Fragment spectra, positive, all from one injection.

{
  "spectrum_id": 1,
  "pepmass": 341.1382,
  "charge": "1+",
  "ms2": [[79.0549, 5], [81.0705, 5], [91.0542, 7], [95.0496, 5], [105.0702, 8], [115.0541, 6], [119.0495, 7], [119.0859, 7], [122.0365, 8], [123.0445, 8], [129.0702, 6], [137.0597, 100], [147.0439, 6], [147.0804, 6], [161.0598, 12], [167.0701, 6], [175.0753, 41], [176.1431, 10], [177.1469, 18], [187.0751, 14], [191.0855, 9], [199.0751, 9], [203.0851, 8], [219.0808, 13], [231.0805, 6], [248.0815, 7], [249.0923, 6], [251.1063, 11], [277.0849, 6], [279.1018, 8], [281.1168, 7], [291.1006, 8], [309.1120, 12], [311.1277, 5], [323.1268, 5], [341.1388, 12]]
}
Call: The ion is C20H21O5+. CE 27.5.
Assigned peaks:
- 79.0549 C6H7+
- 81.0705 C6H9+
- 91.0542 C7H7+
- 95.0496 C6H7O+
- 105.0702 C8H9+
- 115.0541 C9H7+
- 119.0495 C8H7O+
- 119.0859 C9H11+
- 123.0445 C7H7O2+
- 129.0702 C10H9+
- 137.0597 C8H9O2+
- 147.0439 C9H7O2+
- 147.0804 C10H11O+
- 161.0598 C10H9O2+
- 167.0701 C9H11O3+
- 175.0753 C11H11O2+
- 187.0751 C12H11O2+
- 191.0855 C15H11+
- 199.0751 C13H11O2+
- 203.0851 C16H11+
- 219.0808 C16H11O+
- 231.0805 C17H11O+
- 251.1063 C17H15O2+ (C3H6O3 lost)
- 279.1018 C18H15O3+ (C2H6O2 lost)
- 281.1168 C18H17O3+ (C2H4O2 lost)
- 309.1120 C19H17O4+ (CH4O lost)
- 311.1277 C19H19O4+ (CH2O lost)
- 341.1388 C20H21O5+ precursor

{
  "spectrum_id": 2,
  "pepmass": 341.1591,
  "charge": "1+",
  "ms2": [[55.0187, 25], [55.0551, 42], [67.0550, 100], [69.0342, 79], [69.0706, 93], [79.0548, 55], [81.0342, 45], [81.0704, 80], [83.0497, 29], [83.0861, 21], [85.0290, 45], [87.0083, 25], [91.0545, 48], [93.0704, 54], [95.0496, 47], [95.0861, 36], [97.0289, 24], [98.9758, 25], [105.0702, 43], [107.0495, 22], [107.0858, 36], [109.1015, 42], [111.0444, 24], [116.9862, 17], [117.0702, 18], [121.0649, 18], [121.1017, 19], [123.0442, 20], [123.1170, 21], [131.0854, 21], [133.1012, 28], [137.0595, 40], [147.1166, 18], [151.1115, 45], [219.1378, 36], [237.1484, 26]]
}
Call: The ion is C17H25O7+. CE 27.5.
Assigned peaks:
- 55.0187 C3H3O+
- 55.0551 C4H7+
- 67.0550 C5H7+
- 69.0342 C4H5O+
- 69.0706 C5H9+
- 79.0548 C6H7+
- 81.0342 C5H5O+
- 81.0704 C6H9+
- 83.0497 C5H7O+
- 83.0861 C6H11+
- 85.0290 C4H5O2+
- 87.0083 C3H3O3+
- 91.0545 C7H7+
- 93.0704 C7H9+
- 95.0496 C6H7O+
- 95.0861 C7H11+
- 97.0289 C5H5O2+
- 105.0702 C8H9+
- 107.0495 C7H7O+
- 107.0858 C8H11+
- 109.1015 C8H13+
- 111.0444 C6H7O2+
- 117.0702 C9H9+
- 121.0649 C8H9O+
- 121.1017 C9H13+
- 123.0442 C7H7O2+
- 123.1170 C9H15+
- 131.0854 C10H11+
- 133.1012 C10H13+
- 137.0595 C8H9O2+
- 147.1166 C11H15+
- 151.1115 C10H15O+
- 219.1378 C14H19O2+
- 237.1484 C14H21O3+

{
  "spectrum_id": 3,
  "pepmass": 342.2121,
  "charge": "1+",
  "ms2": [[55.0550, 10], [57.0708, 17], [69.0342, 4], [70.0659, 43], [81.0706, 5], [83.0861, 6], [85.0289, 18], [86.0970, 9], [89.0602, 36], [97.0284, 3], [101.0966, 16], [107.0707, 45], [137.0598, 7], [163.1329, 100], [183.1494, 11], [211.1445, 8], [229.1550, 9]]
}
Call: The ion is C14H32NO8+. Class: Organooxygen compounds. CE 27.5.
Assigned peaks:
- 55.0550 C4H7+
- 57.0708 C4H9+
- 81.0706 C6H9+
- 83.0861 C6H11+
- 85.0289 C4H5O2+
- 89.0602 C4H9O2+
- 101.0966 C6H13O+
- 107.0707 C4H11O3+
- 137.0598 C8H9O2+
- 163.1329 C8H19O3+

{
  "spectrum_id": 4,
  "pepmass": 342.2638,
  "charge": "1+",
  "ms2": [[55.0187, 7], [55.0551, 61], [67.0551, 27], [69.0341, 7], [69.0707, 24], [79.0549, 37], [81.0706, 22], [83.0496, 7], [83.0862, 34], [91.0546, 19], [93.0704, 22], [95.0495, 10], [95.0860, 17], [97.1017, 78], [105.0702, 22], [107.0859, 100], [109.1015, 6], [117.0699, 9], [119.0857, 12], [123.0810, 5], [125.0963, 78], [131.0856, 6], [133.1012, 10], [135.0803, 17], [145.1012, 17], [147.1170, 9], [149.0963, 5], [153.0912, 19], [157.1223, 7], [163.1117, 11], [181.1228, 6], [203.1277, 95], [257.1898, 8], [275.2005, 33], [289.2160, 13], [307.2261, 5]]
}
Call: Likely formula C19H32O4 ([M+NH4]+, ion C19H36NO4+). CE 27.5.
Assigned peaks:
- 55.0187 C3H3O+
- 55.0551 C4H7+
- 67.0551 C5H7+
- 69.0341 C4H5O+
- 69.0707 C5H9+
- 79.0549 C6H7+
- 81.0706 C6H9+
- 83.0496 C5H7O+
- 83.0862 C6H11+
- 91.0546 C7H7+
- 93.0704 C7H9+
- 95.0495 C6H7O+
- 95.0860 C7H11+
- 97.1017 C7H13+
- 105.0702 C8H9+
- 107.0859 C8H11+
- 109.1015 C8H13+
- 117.0699 C9H9+
- 119.0857 C9H11+
- 123.0810 C8H11O+
- 125.0963 C8H13O+
- 131.0856 C10H11+
- 133.1012 C10H13+
- 135.0803 C9H11O+
- 145.1012 C11H13+
- 147.1170 C11H15+
- 149.0963 C10H13O+
- 153.0912 C9H13O2+
- 157.1223 C9H17O2+
- 163.1117 C11H15O+
- 181.1228 C11H17O2+
- 203.1277 C10H19O4+
- 257.1898 C18H25O+ (CH11NO3 lost)
- 275.2005 C18H27O2+ (CH9NO2 lost)
- 289.2160 C19H29O2+ (2 H2O + NH3 lost)
- 307.2261 C19H31O3+ (H2O + NH3 lost)

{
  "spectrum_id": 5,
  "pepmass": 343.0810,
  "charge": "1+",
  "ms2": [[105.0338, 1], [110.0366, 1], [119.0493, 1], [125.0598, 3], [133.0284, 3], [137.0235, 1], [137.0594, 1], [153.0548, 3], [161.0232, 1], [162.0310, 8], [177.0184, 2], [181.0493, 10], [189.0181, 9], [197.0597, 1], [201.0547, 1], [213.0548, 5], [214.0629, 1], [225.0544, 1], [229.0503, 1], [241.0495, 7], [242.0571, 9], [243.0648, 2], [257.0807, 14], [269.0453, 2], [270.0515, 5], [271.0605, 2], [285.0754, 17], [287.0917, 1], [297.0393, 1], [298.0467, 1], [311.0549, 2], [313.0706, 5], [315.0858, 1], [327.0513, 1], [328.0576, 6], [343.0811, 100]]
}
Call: Likely formula C18H14O7 ([M+H]+, ion C18H15O7+). CE 27.5.
Assigned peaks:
- 105.0338 C7H5O+
- 119.0493 C8H7O+
- 125.0598 C7H9O2+
- 133.0284 C8H5O2+
- 137.0235 C7H5O3+
- 137.0594 C8H9O2+
- 153.0548 C8H9O3+
- 161.0232 C9H5O3+
- 162.0310 C9H6O3+•
- 177.0184 C9H5O4+
- 181.0493 C9H9O4+
- 197.0597 C13H9O2+
- 201.0547 C12H9O3+
- 213.0548 C13H9O3+
- 225.0544 C14H9O3+
- 229.0503 C13H9O4+
- 241.0495 C14H9O4+
- 242.0571 C14H10O4+•
- 243.0648 C14H11O4+
- 257.0807 C15H13O4+ (C3H2O3 lost)
- 269.0453 C15H9O5+ (C3H6O2 lost)
- 270.0515 C15H10O5+•
- 271.0605 C15H11O5+ (C3H4O2 lost)
- 285.0754 C16H13O5+ (C2H2O2 lost)
- 287.0917 C16H15O5+ (C2O2 lost)
- 297.0393 C16H9O6+ (C2H6O lost)
- 311.0549 C17H11O6+ (CH4O lost)
- 313.0706 C17H13O6+ (CH2O lost)
- 315.0858 C17H15O6+ (CO lost)
- 328.0576 C17H12O7+•
- 343.0811 C18H15O7+ precursor
Ranked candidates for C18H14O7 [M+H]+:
- COc1cc(OC)c2c(O)c(-c3ccc4c(c3)OCO4)c(=O)oc2c1: 15%
- COc1cc2occ(-c3cc4c(cc3O)OCO4)c(=O)c2cc1OC (in silico): 5%
- not listed: 80%

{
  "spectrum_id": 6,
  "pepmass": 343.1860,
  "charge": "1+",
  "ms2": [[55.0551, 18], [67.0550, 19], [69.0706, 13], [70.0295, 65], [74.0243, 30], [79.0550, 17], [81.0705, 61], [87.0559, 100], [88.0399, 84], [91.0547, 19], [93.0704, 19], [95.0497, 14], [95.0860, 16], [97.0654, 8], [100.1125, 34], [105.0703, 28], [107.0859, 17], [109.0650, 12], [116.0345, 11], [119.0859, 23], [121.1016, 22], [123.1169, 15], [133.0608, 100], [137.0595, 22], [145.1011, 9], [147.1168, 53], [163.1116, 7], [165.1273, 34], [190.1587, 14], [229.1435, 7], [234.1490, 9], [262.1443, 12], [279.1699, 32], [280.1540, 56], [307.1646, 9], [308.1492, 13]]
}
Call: Likely formula C16H26N2O6 ([M+H]+, ion C16H27N2O6+). Class: Carboxylic acids and derivatives. CE 27.5.
Assigned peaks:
- 55.0551 C4H7+
- 67.0550 C5H7+
- 69.0706 C5H9+
- 70.0295 C3H4NO+
- 74.0243 C2H4NO2+
- 79.0550 C6H7+
- 81.0705 C6H9+
- 87.0559 C3H7N2O+
- 88.0399 C3H6NO2+
- 91.0547 C7H7+
- 93.0704 C7H9+
- 95.0497 C6H7O+
- 95.0860 C7H11+
- 97.0654 C6H9O+
- 100.1125 C6H14N+
- 105.0703 C8H9+
- 107.0859 C8H11+
- 109.0650 C7H9O+
- 116.0345 C4H6NO3+
- 119.0859 C9H11+
- 121.1016 C9H13+
- 123.1169 C9H15+
- 133.0608 C4H9N2O3+
- 137.0595 C8H9O2+
- 145.1011 C11H13+
- 147.1168 C11H15+
- 163.1116 C11H15O+
- 165.1273 C11H17O+
- 190.1587 C13H20N+
- 229.1435 C12H21O4+
- 234.1490 C14H20NO2+
- 262.1443 C15H20NO3+ (CH7NO3 lost)
- 279.1699 C15H23N2O3+ (CH2O2 + H2O lost)
- 280.1540 C15H22NO4+ (CH5NO2 lost)
- 307.1646 C16H23N2O4+ (2 H2O lost)
- 308.1492 C16H22NO5+ (H2O + NH3 lost)

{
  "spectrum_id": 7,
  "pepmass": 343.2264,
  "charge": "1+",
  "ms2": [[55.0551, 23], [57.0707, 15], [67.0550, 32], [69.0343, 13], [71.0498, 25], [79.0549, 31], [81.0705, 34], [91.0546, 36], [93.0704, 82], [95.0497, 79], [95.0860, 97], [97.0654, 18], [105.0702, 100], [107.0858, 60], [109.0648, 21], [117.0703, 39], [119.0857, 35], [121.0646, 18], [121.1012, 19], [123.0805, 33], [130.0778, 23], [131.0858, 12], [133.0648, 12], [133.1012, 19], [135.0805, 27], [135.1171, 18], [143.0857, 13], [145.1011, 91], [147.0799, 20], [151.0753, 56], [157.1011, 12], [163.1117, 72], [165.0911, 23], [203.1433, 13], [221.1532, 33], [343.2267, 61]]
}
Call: The ion is C22H31O3+. CE 27.5.
Assigned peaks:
- 55.0551 C4H7+
- 57.0707 C4H9+
- 67.0550 C5H7+
- 69.0343 C4H5O+
- 71.0498 C4H7O+
- 79.0549 C6H7+
- 81.0705 C6H9+
- 91.0546 C7H7+
- 93.0704 C7H9+
- 95.0497 C6H7O+
- 95.0860 C7H11+
- 97.0654 C6H9O+
- 105.0702 C8H9+
- 107.0858 C8H11+
- 109.0648 C7H9O+
- 117.0703 C9H9+
- 119.0857 C9H11+
- 121.0646 C8H9O+
- 121.1012 C9H13+
- 123.0805 C8H11O+
- 130.0778 C10H10+•
- 131.0858 C10H11+
- 133.0648 C9H9O+
- 133.1012 C10H13+
- 135.0805 C9H11O+
- 135.1171 C10H15+
- 143.0857 C11H11+
- 145.1011 C11H13+
- 147.0799 C10H11O+
- 151.0753 C9H11O2+
- 157.1011 C12H13+
- 163.1117 C11H15O+
- 165.0911 C10H13O2+
- 203.1433 C14H19O+
- 221.1532 C14H21O2+
- 343.2267 C22H31O3+ precursor

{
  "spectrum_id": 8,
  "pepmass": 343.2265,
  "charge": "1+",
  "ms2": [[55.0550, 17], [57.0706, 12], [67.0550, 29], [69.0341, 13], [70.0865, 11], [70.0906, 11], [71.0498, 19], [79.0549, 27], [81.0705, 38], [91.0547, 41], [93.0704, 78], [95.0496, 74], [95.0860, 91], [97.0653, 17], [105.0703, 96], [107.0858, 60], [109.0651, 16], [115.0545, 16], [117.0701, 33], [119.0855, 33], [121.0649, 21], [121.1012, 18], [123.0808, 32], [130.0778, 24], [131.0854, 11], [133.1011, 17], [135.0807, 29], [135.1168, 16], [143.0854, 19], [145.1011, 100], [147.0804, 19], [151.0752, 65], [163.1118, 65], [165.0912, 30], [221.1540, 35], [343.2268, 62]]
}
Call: The ion is C22H31O3+. CE 27.5.
Assigned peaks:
- 55.0550 C4H7+
- 57.0706 C4H9+
- 67.0550 C5H7+
- 69.0341 C4H5O+
- 71.0498 C4H7O+
- 79.0549 C6H7+
- 81.0705 C6H9+
- 91.0547 C7H7+
- 93.0704 C7H9+
- 95.0496 C6H7O+
- 95.0860 C7H11+
- 97.0653 C6H9O+
- 105.0703 C8H9+
- 107.0858 C8H11+
- 109.0651 C7H9O+
- 115.0545 C9H7+
- 117.0701 C9H9+
- 119.0855 C9H11+
- 121.0649 C8H9O+
- 121.1012 C9H13+
- 123.0808 C8H11O+
- 130.0778 C10H10+•
- 131.0854 C10H11+
- 133.1011 C10H13+
- 135.0807 C9H11O+
- 135.1168 C10H15+
- 143.0854 C11H11+
- 145.1011 C11H13+
- 147.0804 C10H11O+
- 151.0752 C9H11O2+
- 163.1118 C11H15O+
- 165.0912 C10H13O2+
- 221.1540 C14H21O2+
- 343.2268 C22H31O3+ precursor

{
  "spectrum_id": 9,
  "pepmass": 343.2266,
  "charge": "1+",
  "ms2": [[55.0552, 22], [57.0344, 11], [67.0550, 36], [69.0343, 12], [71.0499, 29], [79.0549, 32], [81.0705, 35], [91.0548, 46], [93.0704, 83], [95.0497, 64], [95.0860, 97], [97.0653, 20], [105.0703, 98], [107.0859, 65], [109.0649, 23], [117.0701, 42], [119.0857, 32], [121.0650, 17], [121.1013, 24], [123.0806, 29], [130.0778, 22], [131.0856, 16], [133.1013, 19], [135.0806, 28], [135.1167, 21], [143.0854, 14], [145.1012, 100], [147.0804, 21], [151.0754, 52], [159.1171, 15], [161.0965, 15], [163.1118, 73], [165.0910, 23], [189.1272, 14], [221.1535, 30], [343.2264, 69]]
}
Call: Level 3: related to the [M+H]+ ion of Tibolone, C#CC1(O)CCC2C3C(C)CC4=C(CCC(=O)C4)C3CCC21C, with +CH2O (+30.0106 Da). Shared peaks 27, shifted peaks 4. So [M+H]+ of C22H30O3. Treat the relationship as a lead only. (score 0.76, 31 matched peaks). CE 27.5.
Assigned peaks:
- 55.0552 C4H7+
- 67.0550 C5H7+
- 79.0549 C6H7+
- 81.0705 C6H9+
- 91.0548 C7H7+
- 93.0704 C7H9+
- 95.0497 C6H7O+
- 95.0860 C7H11+
- 97.0653 C6H9O+
- 105.0703 C8H9+
- 107.0859 C8H11+
- 109.0649 C7H9O+
- 117.0701 C9H9+
- 119.0857 C9H11+
- 121.0650 C8H9O+
- 121.1013 C9H13+
- 123.0806 C8H11O+
- 130.0778 C10H10+•
- 131.0856 C10H11+
- 133.1013 C10H13+
- 135.0806 C9H11O+
- 143.0854 C11H11+
- 145.1012 C11H13+
- 147.0804 C10H11O+
- 151.0754 C9H11O2+
- 159.1171 C12H15+
- 161.0965 C11H13O+
- 163.1118 C11H15O+
- 165.0910 C10H13O2+
- 189.1272 C13H17O+
- 343.2264 C22H31O3+ precursor

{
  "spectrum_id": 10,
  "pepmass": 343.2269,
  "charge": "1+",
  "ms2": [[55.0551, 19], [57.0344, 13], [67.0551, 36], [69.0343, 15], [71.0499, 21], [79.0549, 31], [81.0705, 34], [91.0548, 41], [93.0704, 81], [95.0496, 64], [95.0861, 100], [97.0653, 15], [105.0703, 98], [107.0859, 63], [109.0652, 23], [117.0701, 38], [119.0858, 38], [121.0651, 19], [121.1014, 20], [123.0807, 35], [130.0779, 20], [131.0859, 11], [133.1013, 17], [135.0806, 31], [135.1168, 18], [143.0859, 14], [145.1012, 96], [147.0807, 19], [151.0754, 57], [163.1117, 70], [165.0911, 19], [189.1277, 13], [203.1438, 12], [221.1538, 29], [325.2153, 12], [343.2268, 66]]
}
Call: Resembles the [M+H]+ spectrum of Tibolone (C#CC1(O)CCC2C3C(C)CC4=C(CCC(=O)C4)C3CCC21C, m/z 313.2162); the precursor differs by +CH2O. (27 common, 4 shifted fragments) Likely C22H30O3, observed as [M+H]+. Treat the relationship as a lead only. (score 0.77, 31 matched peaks). CE 27.5.
Assigned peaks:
- 55.0551 C4H7+
- 67.0551 C5H7+
- 79.0549 C6H7+
- 81.0705 C6H9+
- 91.0548 C7H7+
- 93.0704 C7H9+
- 95.0496 C6H7O+
- 95.0861 C7H11+
- 97.0653 C6H9O+
- 105.0703 C8H9+
- 107.0859 C8H11+
- 109.0652 C7H9O+
- 117.0701 C9H9+
- 119.0858 C9H11+
- 121.0651 C8H9O+
- 121.1014 C9H13+
- 123.0807 C8H11O+
- 130.0779 C10H10+•
- 131.0859 C10H11+
- 133.1013 C10H13+
- 135.0806 C9H11O+
- 143.0859 C11H11+
- 145.1012 C11H13+
- 147.0807 C10H11O+
- 151.0754 C9H11O2+
- 163.1117 C11H15O+
- 165.0911 C10H13O2+
- 189.1277 C13H17O+
- 325.2153 C22H29O2+ (H2O lost)
- 343.2268 C22H31O3+ precursor

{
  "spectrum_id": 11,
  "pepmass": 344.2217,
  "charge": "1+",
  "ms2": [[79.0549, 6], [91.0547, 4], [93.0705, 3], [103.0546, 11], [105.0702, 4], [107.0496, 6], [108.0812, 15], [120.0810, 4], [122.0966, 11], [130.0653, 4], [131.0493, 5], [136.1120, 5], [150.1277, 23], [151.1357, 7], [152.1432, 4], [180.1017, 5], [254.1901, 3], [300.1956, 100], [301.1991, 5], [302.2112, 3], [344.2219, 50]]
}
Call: The ion is C21H30NO3+. CE 27.5.
Assigned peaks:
- 79.0549 C6H7+
- 91.0547 C7H7+
- 103.0546 C8H7+
- 105.0702 C8H9+
- 107.0496 C7H7O+
- 108.0812 C7H10N+
- 120.0810 C8H10N+
- 122.0966 C8H12N+
- 131.0493 C9H7O+
- 136.1120 C9H14N+
- 150.1277 C10H16N+
- 152.1432 C10H18N+
- 180.1017 C10H14NO2+
- 300.1956 C19H26NO2+ (C2H4O lost)
- 344.2219 C21H30NO3+ precursor

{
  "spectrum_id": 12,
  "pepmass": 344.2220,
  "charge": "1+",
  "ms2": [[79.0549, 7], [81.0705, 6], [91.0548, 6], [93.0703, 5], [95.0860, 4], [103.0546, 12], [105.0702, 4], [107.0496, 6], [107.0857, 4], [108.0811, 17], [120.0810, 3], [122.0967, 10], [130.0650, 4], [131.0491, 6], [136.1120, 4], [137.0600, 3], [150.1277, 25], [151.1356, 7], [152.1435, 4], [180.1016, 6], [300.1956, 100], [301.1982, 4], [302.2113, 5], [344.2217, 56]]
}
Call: The ion is C21H30NO3+. CE 27.5.
Assigned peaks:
- 79.0549 C6H7+
- 81.0705 C6H9+
- 91.0548 C7H7+
- 93.0703 C7H9+
- 103.0546 C8H7+
- 107.0496 C7H7O+
- 108.0811 C7H10N+
- 122.0967 C8H12N+
- 130.0650 C9H8N+
- 131.0491 C9H7O+
- 136.1120 C9H14N+
- 150.1277 C10H16N+
- 152.1435 C10H18N+
- 180.1016 C10H14NO2+
- 300.1956 C19H26NO2+ (C2H4O lost)
- 302.2113 C19H28NO2+ (C2H2O lost)
- 344.2217 C21H30NO3+ precursor

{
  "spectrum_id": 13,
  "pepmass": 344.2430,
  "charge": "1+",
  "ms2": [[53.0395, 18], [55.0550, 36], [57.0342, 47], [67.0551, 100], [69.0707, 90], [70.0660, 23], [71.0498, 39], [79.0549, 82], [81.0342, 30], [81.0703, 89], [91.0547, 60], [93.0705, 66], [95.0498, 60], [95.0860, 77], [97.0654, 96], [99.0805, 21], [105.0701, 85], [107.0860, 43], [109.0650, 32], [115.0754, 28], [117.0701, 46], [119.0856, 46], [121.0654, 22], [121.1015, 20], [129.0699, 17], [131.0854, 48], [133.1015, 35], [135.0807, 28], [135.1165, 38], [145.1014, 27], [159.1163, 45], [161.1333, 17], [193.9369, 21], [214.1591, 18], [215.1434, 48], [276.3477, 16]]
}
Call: The ion is C18H34NO5+. CE 27.5.
Assigned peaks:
- 53.0395 C4H5+
- 55.0550 C4H7+
- 57.0342 C3H5O+
- 67.0551 C5H7+
- 69.0707 C5H9+
- 71.0498 C4H7O+
- 79.0549 C6H7+
- 81.0342 C5H5O+
- 81.0703 C6H9+
- 91.0547 C7H7+
- 93.0705 C7H9+
- 95.0498 C6H7O+
- 95.0860 C7H11+
- 97.0654 C6H9O+
- 99.0805 C6H11O+
- 105.0701 C8H9+
- 107.0860 C8H11+
- 109.0650 C7H9O+
- 115.0754 C6H11O2+
- 117.0701 C9H9+
- 119.0856 C9H11+
- 121.0654 C8H9O+
- 121.1015 C9H13+
- 129.0699 C10H9+
- 131.0854 C10H11+
- 133.1015 C10H13+
- 135.0807 C9H11O+
- 135.1165 C10H15+
- 145.1014 C11H13+
- 159.1163 C12H15+
- 161.1333 C12H17+
- 214.1591 C15H20N+
- 215.1434 C15H19O+

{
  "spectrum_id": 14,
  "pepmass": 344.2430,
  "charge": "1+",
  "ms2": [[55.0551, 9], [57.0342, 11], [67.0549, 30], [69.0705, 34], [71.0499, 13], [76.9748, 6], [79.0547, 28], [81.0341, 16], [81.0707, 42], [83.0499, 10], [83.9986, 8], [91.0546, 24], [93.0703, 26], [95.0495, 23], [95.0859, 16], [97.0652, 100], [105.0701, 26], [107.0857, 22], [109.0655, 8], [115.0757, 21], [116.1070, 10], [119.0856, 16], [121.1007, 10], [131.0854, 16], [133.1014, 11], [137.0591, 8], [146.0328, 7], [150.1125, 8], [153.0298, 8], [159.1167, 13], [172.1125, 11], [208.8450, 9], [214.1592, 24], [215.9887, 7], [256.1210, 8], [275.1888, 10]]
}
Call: The ion is C18H34NO5+. CE 27.5.
Assigned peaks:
- 55.0551 C4H7+
- 57.0342 C3H5O+
- 67.0549 C5H7+
- 69.0705 C5H9+
- 71.0499 C4H7O+
- 79.0547 C6H7+
- 81.0341 C5H5O+
- 81.0707 C6H9+
- 83.0499 C5H7O+
- 91.0546 C7H7+
- 93.0703 C7H9+
- 95.0495 C6H7O+
- 95.0859 C7H11+
- 97.0652 C6H9O+
- 105.0701 C8H9+
- 107.0857 C8H11+
- 109.0655 C7H9O+
- 115.0757 C6H11O2+
- 119.0856 C9H11+
- 121.1007 C9H13+
- 131.0854 C10H11+
- 133.1014 C10H13+
- 137.0591 C8H9O2+
- 150.1125 C6H16NO3+
- 159.1167 C12H15+
- 172.1125 C12H14N+
- 214.1592 C15H20N+
- 275.1888 C17H25NO2+•

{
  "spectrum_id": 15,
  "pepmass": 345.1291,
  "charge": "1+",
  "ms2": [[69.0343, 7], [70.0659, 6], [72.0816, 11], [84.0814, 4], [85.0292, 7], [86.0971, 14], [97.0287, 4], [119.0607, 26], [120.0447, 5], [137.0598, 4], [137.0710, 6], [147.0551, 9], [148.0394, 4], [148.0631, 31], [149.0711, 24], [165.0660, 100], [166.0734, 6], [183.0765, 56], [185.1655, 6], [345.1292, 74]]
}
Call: Likely formula C14H20N2O8 ([M+H]+, ion C14H21N2O8+). CE 27.5.
Assigned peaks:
- 69.0343 C4H5O+
- 70.0659 C4H8N+
- 72.0816 C4H10N+
- 85.0292 C4H5O2+
- 86.0971 C5H12N+
- 119.0607 C7H7N2+
- 120.0447 C7H6NO+
- 137.0710 C7H9N2O+
- 147.0551 C8H7N2O+
- 148.0394 C8H6NO2+
- 148.0631 C8H8N2O+•
- 149.0711 C8H9N2O+
- 165.0660 C8H9N2O2+
- 183.0765 C8H11N2O3+
- 345.1292 C14H21N2O8+ precursor

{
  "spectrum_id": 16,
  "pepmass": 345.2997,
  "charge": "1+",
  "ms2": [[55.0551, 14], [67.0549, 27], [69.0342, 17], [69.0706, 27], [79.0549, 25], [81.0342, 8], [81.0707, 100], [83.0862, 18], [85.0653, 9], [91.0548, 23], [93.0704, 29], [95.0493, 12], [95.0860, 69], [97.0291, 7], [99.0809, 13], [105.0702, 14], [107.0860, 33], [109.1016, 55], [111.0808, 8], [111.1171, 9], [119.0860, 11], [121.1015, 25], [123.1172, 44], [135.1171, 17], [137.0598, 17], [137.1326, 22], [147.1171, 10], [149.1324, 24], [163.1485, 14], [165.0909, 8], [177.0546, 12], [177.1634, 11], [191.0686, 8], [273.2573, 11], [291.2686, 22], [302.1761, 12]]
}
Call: The ion is C20H41O4+. CE 27.5.
Assigned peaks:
- 55.0551 C4H7+
- 67.0549 C5H7+
- 69.0342 C4H5O+
- 69.0706 C5H9+
- 79.0549 C6H7+
- 81.0342 C5H5O+
- 81.0707 C6H9+
- 83.0862 C6H11+
- 85.0653 C5H9O+
- 91.0548 C7H7+
- 93.0704 C7H9+
- 95.0493 C6H7O+
- 95.0860 C7H11+
- 97.0291 C5H5O2+
- 99.0809 C6H11O+
- 105.0702 C8H9+
- 107.0860 C8H11+
- 109.1016 C8H13+
- 111.0808 C7H11O+
- 111.1171 C8H15+
- 119.0860 C9H11+
- 121.1015 C9H13+
- 123.1172 C9H15+
- 135.1171 C10H15+
- 137.1326 C10H17+
- 147.1171 C11H15+
- 149.1324 C11H17+
- 163.1485 C12H19+
- 177.1634 C13H21+
- 273.2573 C20H33+ (H8O4 lost)
- 291.2686 C20H35O+ (3 H2O lost)

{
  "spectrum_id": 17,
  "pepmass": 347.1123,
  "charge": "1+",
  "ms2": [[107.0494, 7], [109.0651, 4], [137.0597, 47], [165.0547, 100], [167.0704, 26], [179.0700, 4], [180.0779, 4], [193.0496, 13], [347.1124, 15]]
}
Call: Likely formula C18H18O7 ([M+H]+, ion C18H19O7+). CE 27.5.
Assigned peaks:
- 107.0494 C7H7O+
- 109.0651 C7H9O+
- 137.0597 C8H9O2+
- 165.0547 C9H9O3+
- 167.0704 C9H11O3+
- 193.0496 C10H9O4+
- 347.1124 C18H19O7+ precursor
Ranked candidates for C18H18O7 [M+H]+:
- COc1cc(C2COc3cc(O)cc(OC)c3C2=O)cc(OC)c1O (in silico): 5%
- COc1cc(C2COc3cc(O)cc(OC)c3C2=O)cc(O)c1OC: 5%
- COc1cc(O)c2c(c1)OCC(c1cc(O)c(OC)cc1OC)C2=O (in silico): 4%
- not listed: 86%

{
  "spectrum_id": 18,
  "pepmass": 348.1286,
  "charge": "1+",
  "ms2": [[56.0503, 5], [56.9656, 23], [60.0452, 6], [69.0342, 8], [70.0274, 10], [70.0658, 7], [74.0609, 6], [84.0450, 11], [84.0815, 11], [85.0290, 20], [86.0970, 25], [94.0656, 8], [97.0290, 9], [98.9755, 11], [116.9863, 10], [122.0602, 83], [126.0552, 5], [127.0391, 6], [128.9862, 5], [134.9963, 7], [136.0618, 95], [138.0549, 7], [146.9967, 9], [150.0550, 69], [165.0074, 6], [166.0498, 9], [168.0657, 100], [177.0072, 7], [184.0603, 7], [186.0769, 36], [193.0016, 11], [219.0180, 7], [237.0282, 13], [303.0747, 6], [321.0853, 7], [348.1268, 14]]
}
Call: Likely formula C14H21NO9 ([M+H]+, ion C14H22NO9+). CE 27.5.
Assigned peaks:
- 56.0503 C3H6N+
- 60.0452 C2H6NO+
- 69.0342 C4H5O+
- 70.0658 C4H8N+
- 74.0609 C3H8NO+
- 84.0450 C4H6NO+
- 84.0815 C5H10N+
- 85.0290 C4H5O2+
- 86.0970 C5H12N+
- 94.0656 C6H8N+
- 97.0290 C5H5O2+
- 122.0602 C7H8NO+
- 126.0552 C6H8NO2+
- 127.0391 C6H7O3+
- 138.0549 C7H8NO2+
- 150.0550 C8H8NO2+
- 166.0498 C8H8NO3+
- 168.0657 C8H10NO3+
- 184.0603 C8H10NO4+
- 186.0769 C8H12NO4+
- 348.1268 C14H22NO9+ precursor

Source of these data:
Study organism: Sesbania cannabina
Instrument: Q Exactive
Data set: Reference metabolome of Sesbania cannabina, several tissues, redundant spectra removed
